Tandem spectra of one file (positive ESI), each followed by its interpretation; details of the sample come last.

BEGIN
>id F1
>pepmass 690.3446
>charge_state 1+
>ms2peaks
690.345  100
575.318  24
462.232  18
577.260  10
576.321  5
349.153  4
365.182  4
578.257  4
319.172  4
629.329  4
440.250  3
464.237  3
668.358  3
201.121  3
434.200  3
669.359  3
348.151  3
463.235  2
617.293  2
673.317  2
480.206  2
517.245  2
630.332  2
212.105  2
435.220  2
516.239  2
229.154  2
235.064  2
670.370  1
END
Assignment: Likely formula C30H49N7O10 ([M+Na]+, ion C30H49N7NaO10+). This ion alone may not settle the call. (p = 0.92). Retention time: 245 s.
Peaks:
- 629.329: C29H46N6NaO8+
- 673.317: C30H46N6NaO10+
- 690.345: precursor

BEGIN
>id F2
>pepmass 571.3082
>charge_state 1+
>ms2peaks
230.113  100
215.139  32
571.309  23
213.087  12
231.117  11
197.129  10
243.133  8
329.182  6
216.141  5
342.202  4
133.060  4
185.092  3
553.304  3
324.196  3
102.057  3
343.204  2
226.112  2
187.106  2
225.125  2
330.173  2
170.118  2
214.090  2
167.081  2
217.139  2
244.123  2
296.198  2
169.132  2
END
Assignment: Likely formula C25H42N6O9 ([M+H]+, ion C25H43N6O9+). Class: Polypeptides. (p = 0.98). Retention time: 205 s.
Chance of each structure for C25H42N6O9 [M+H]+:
- 49% CCC(C)C(NC(=O)C(N)CCC(=O)O)C(=O)NC(C(=O)N1CCCC1C(=O)NC(CC(N)=O)C(=O)O)C(C)C
- 51% something else
Peaks:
- 197.129: C10H17N2O2+
- 215.139: C10H19N2O3+
- 230.113: C9H16N3O4+
- 571.309: precursor

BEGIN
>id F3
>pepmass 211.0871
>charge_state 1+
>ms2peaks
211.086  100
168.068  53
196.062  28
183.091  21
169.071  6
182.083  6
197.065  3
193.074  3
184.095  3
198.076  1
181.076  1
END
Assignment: [M+H]+ of Pyocyanin (C13H10N2O); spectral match. c12ccccc1n(C)c1cccc(=O)c-1n2. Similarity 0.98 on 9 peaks. Retention time: 192 s.
Peaks:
- 181.076: C12H9N2+
- 183.091: C12H11N2+
- 193.074: C13H9N2+
- 211.086: precursor

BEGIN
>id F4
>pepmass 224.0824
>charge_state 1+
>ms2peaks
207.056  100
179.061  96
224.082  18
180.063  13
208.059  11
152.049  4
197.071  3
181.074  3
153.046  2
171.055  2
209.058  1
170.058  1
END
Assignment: Putatively phenazine-1-carboxamide (C13H9N3O, [M+H]+): NC(=O)c1cccc2nc3ccccc3nc12. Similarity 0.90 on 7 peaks. Retention time: 295 s.
Peaks:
- 152.049: C11H6N+
- 170.058: C11H8NO+
- 171.055: C10H7N2O+
- 179.061: C12H7N2+
- 197.071: C12H9N2O+
- 207.056: C13H7N2O+
- 224.082: precursor

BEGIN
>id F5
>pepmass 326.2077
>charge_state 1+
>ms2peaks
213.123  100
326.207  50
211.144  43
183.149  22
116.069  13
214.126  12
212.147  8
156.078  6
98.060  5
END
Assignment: Likely formula C16H27N3O4 ([M+H]+, ion C16H28N3O4+). Class: Polypeptides. (p = 0.99). Retention time: 194 s.
Chance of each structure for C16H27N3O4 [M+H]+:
- 47% Ile-Pro-Pro, CCC(C)C(N)C(=O)N1CCCC1C(=O)N1CCCC1C(=O)O
- 32% Leu-Pro-Pro, CC(C)CC(N)C(=O)N1CCCC1C(=O)N1CCCC1C(=O)O
- 21% something else
Peaks:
- 98.060: C5H8NO+
- 116.069: C5H10NO2+
- 183.149: C10H19N2O+
- 211.144: C11H19N2O2+
- 213.123: C10H17N2O3+
- 326.207: precursor

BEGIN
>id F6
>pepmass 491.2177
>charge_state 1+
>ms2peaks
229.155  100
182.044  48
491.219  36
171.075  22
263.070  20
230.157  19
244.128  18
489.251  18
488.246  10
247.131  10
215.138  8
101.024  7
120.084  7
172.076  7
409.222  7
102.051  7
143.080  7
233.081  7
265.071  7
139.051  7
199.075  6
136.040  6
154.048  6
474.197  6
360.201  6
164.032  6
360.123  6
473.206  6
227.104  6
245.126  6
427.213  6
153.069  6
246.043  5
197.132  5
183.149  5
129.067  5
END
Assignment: Likely formula C20H34N4O8S ([M+H]+, ion C20H35N4O8S+). Class: Polypeptides. (p = 0.92). Retention time: 195 s.
Peaks:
- 101.024: C4H5O3+
- 120.084: C5H14NS+
- 136.040: C7H6NO2+
- 139.051: C6H7N2O2+
- 143.080: C6H11N2O2+
- 171.075: C7H11N2O3+
- 182.044: C8H8NO4+
- 183.149: C10H19N2O+
- 197.132: C15H17+
- 215.138: C10H19N2O3+
- 229.155: C11H21N2O3+
- 244.128: C10H18N3O4+
- 246.043: C9H12NO5S+
- 360.201: C17H30NO7+
- 473.206: C20H33N4O7S+
- 491.219: precursor

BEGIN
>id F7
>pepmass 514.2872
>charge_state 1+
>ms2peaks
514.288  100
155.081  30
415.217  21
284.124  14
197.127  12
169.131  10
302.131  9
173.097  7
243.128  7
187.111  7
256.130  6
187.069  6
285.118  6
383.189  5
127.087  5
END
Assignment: Likely formula C23H39N5O8 ([M+H]+, ion C23H40N5O8+). (p = 0.91). Retention time: 214 s.
Peaks:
- 127.087: C6H11N2O+
- 155.081: C7H11N2O2+
- 173.097: C12H13O+
- 187.111: C13H15O+
- 197.127: C10H17N2O2+
- 243.128: C6H19N4O6+
- 256.130: C11H18N3O4+
- 284.124: C12H18N3O5+
- 285.118: C11H17N4O5+
- 383.189: C17H27N4O6+
- 415.217: C18H31N4O7+
- 514.288: precursor

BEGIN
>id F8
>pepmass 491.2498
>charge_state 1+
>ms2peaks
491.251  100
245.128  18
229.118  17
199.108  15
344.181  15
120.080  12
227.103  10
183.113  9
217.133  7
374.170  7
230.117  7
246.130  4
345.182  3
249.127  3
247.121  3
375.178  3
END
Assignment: Likely formula C24H34N4O7 ([M+H]+, ion C24H35N4O7+). Class: Polypeptides. (p = 0.95). Retention time: 244 s.
Chance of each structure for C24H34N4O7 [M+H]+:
- 23% CC(C)C(NC(=O)C(CCC(=O)O)NC(=O)C1CCCN1C(=O)C(N)Cc1ccccc1)C(=O)O (in silico)
- 77% something else
Peaks:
- 120.080: C8H10N+
- 183.113: C9H15N2O2+
- 199.108: C9H15N2O3+
- 217.133: C13H17N2O+
- 227.103: C10H15N2O4+
- 229.118: C10H17N2O4+
- 230.117: C14H16NO2+
- 245.128: C14H17N2O2+
- 247.121: C17H15N2+
- 249.127: C18H17O+
- 344.181: C15H26N3O6+
- 374.170: C19H24N3O5+
- 491.251: precursor

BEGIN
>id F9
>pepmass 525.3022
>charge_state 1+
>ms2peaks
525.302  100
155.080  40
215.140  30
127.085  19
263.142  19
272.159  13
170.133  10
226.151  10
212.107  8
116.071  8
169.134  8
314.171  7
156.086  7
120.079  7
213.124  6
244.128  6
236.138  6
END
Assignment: Likely formula C24H40N6O7 ([M+H]+, ion C24H41N6O7+). Class: Polypeptides. (p = 0.90). Retention time: 212 s.
Chance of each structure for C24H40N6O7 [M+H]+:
- 21% CC(C)C(NC(=O)C1CCCN1C(=O)CNC(=O)C(NC(=O)C1CCCN1C(=O)CN)C(C)C)C(=O)O (in silico)
- 79% something else
Peaks:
- 116.071: C5H10NO2+
- 120.079: C8H10N+
- 155.080: C7H11N2O2+
- 169.134: C9H17N2O+
- 212.107: C14H14NO+
- 213.124: C10H17N2O3+
- 215.140: C10H19N2O3+
- 226.151: C6H20N5O4+
- 236.138: C12H18N3O2+
- 244.128: C10H18N3O4+
- 263.142: C19H19O+
- 314.171: C14H24N3O5+
- 525.302: precursor

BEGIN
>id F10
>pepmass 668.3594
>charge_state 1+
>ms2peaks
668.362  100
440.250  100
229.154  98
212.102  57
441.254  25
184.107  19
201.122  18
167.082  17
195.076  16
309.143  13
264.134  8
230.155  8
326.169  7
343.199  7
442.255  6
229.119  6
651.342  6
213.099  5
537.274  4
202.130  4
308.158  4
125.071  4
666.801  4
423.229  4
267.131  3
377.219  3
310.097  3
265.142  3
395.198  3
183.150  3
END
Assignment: Likely formula C30H49N7O10 ([M+H]+, ion C30H50N7O10+). (p = 0.99). Retention time: 244 s.
Peaks:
- 167.082: C8H11N2O2+
- 184.107: C8H14N3O2+
- 195.076: C9H11N2O3+
- 201.122: C9H17N2O3+
- 212.102: C9H14N3O3+
- 229.154: C11H21N2O3+
- 264.134: C13H18N3O3+
- 668.362: precursor

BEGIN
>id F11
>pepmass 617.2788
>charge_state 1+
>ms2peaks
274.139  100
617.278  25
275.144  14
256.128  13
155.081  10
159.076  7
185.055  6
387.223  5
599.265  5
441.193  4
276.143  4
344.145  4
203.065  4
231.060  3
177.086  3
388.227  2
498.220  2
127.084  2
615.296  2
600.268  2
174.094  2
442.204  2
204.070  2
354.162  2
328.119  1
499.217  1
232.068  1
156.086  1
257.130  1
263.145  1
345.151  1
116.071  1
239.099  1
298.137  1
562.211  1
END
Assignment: Likely formula C25H40N6O12 ([M+H]+, ion C25H41N6O12+). (p = 0.92). Retention time: 205 s.
Peaks:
- 155.081: C7H11N2O2+
- 159.076: C6H11N2O3+
- 256.128: C11H18N3O4+
- 274.139: C11H20N3O5+
- 599.265: C25H39N6O11+
- 617.278: precursor

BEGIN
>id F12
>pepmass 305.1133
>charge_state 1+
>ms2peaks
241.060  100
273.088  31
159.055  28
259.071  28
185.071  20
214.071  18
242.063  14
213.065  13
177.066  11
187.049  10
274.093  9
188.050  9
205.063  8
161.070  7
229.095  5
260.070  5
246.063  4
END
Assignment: Likely formula C15H16N2O5 ([M+H]+, ion C15H17N2O5+). (p = 0.95). Retention time: 301 s.
Peaks:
- 159.055: C9H7N2O+
- 161.070: C9H9N2O+
- 177.066: C9H9N2O2+
- 185.071: C11H9N2O+
- 187.049: C10H7N2O2+
- 213.065: C12H9N2O2+
- 214.071: C9H12NO5+
- 229.095: C13H13N2O2+
- 241.060: C13H9N2O3+
- 259.071: C13H11N2O4+
- 273.088: C14H13N2O4+

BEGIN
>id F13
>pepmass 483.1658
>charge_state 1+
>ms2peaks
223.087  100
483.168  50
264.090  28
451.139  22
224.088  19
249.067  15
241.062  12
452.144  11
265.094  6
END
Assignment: Best structure, with high confidence: Cc1nc2ccc3ccc(CNc4ccc5c(c4)CN(C(CCC(=O)O)C(=O)O)C5=O)cc3c2c(=O)[nH]1 (C27H24N4O6, [M+H-H2O]+). (p = 0.91). Retention time: 278 s.
Peaks:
- 223.087: C14H11N2O+ (piece *Cc1ccc2ccc3nc(C)[nH]c(=O)c3c2c1)
- 451.139: C26H19N4O4+
- 483.168: precursor

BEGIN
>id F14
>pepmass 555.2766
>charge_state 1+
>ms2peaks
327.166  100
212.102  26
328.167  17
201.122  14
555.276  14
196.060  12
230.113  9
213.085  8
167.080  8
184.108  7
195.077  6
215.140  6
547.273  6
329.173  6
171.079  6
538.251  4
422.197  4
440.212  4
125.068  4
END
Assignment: Likely formula C24H38N6O9 ([M+H]+, ion C24H39N6O9+). Class: Polypeptides. (p = 0.95). Retention time: 205 s.
Chance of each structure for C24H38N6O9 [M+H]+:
- 7% CCC(C)C(NC(=O)C(N)CC(=O)O)C(=O)N1CCCC1C(=O)NC(CC(N)=O)C(=O)N1CCCC1C(=O)O (in silico)
- 3% CC(C)CC(NC(=O)C(N)CC(=O)O)C(=O)N1CCCC1C(=O)NC(CC(N)=O)C(=O)N1CCCC1C(=O)O (in silico)
- 90% something else
Peaks:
- 171.079: C12H11O+
- 184.108: C8H14N3O2+
- 195.077: C9H11N2O3+
- 201.122: C9H17N2O3+
- 212.102: C9H14N3O3+
- 215.140: C10H19N2O3+
- 230.113: C9H16N3O4+
- 440.212: C19H30N5O7+
- 538.251: C24H36N5O9+
- 555.276: precursor

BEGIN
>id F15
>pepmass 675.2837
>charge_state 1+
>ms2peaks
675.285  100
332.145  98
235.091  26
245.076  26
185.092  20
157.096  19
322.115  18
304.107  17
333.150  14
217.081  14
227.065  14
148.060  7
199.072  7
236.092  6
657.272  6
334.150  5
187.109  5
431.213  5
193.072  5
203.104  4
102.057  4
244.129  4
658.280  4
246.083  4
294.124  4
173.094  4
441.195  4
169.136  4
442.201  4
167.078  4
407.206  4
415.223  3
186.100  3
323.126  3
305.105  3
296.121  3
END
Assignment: Likely formula C27H42N6O14 ([M+H]+, ion C27H43N6O14+). Class: Polypeptides. (p = 0.94). Retention time: 192 s.
Peaks:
- 157.096: C7H13N2O2+
- 185.092: C8H13N2O3+
- 244.129: C10H18N3O4+
- 657.272: C27H41N6O13+
- 675.285: precursor

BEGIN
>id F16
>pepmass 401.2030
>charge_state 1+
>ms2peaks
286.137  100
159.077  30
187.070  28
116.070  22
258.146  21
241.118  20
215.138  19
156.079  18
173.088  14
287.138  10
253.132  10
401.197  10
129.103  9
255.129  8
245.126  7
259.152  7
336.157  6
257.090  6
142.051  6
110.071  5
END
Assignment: Likely formula C17H28N4O7 ([M+H]+, ion C17H29N4O7+). (p = 0.94). Retention time: 189 s.
Peaks:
- 110.071: C5H8N3+
- 116.070: C5H10NO2+
- 129.103: C6H13N2O+
- 142.051: C6H8NO3+
- 156.079: C11H10N+
- 159.077: C6H11N2O3+
- 187.070: C7H11N2O4+
- 215.138: C10H19N2O3+
- 241.118: C11H17N2O4+
- 253.132: C16H17N2O+
- 255.129: C7H19N4O6+
- 286.137: C12H20N3O5+
- 336.157: C16H22N3O5+
- 401.197: precursor

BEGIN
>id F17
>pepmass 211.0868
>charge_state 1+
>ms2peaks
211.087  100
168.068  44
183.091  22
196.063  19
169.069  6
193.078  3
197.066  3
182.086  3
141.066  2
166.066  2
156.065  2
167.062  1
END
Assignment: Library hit: Pyocyanin; C13H10N2O; [M+H]+; Cn1c2cccc(=O)c-2nc2ccccc21. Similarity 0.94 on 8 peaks. Retention time: 193 s.
Peaks:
- 183.091: C12H11N2+
- 193.078: C13H9N2+
- 211.087: precursor

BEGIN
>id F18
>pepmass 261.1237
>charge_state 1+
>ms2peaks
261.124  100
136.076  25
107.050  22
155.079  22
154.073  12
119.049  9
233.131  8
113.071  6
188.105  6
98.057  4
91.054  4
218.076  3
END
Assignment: [M+H]+ of C14H16N2O3. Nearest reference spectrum cyclo(tyrosyl-prolyl), O=C1NC(Cc2ccc(O)cc2)C(=O)N2CCCC12; the fit is partial, so an isomer is as likely. Compound class: Organic acids and derivatives > Carboxylic acids and derivatives. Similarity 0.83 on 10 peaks. Retention time: 192 s.
Peaks:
- 91.054: C7H7+
- 107.050: C7H7O+
- 113.071: C5H9N2O+
- 119.049: C8H7O+
- 136.076: C8H10NO+
- 155.079: C7H11N2O2+
- 188.105: C12H14NO+
- 261.124: precursor

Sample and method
Source given for the study: Mus musculus
Mass spectrometer: maXis 4G
Material: microbial isolate extract
Dataset: Subset of metabolome from diseased human lung for protocol example
